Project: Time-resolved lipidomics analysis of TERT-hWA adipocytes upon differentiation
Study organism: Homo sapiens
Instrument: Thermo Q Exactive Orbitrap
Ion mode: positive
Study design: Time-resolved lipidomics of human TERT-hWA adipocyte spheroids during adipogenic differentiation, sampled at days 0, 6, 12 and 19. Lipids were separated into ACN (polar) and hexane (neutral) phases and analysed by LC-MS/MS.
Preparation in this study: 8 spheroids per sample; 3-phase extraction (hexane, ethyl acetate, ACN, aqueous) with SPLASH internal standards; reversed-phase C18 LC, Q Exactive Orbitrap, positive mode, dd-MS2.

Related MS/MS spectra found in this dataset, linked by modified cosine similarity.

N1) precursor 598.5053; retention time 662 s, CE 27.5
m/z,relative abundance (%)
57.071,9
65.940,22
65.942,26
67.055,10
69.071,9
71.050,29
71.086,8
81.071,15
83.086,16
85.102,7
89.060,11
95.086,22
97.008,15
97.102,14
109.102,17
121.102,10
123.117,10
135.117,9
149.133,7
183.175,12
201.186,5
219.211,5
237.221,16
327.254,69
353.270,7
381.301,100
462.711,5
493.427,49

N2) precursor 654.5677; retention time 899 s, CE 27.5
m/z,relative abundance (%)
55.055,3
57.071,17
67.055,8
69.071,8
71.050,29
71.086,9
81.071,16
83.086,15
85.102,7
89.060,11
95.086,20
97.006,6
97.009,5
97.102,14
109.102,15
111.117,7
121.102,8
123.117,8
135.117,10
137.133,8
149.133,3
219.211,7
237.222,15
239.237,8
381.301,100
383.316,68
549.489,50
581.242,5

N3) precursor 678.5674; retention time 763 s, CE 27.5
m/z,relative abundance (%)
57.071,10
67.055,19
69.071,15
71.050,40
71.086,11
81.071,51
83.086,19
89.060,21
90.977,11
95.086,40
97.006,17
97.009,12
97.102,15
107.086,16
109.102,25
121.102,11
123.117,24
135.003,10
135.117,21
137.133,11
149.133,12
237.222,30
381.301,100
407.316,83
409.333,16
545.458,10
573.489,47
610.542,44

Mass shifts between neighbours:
N2 - N1: 56.062 (+C4H8)
N3 - N2: 24.000 (+C2)

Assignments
N2: Peaks explained: 549.489 C35H65O4+, 383.316 C23H43O4+, 381.301 C23H41O4+, 95.086 C7H11+, 71.050 C4H7O+, 57.071 C4H9+. Ion C39H76NO6+, likely [M+NH4]+ of C39H72O6; structure open. Likely class: Glycerolipids. Confidence 0.98.
N1: Assigned ions: 493.427 C31H57O4+, 381.301 C23H41O4+, 327.254 C19H35O4+, 109.102 C8H13+, 95.086 C7H11+, 71.050 C4H7O+. Level 3: TG 32:1 | C35H64O6 | [M+NH4]+.
N3: Fragments: 610.542 C37H72NO5+, 573.489 C37H65O4+, 407.316 C25H43O4+, 381.301 C23H41O4+, 81.071 C6H9+, 71.050 C4H7O+. The ion is C41H76NO6+. Likely class: Glycerolipids. Confidence 0.97.
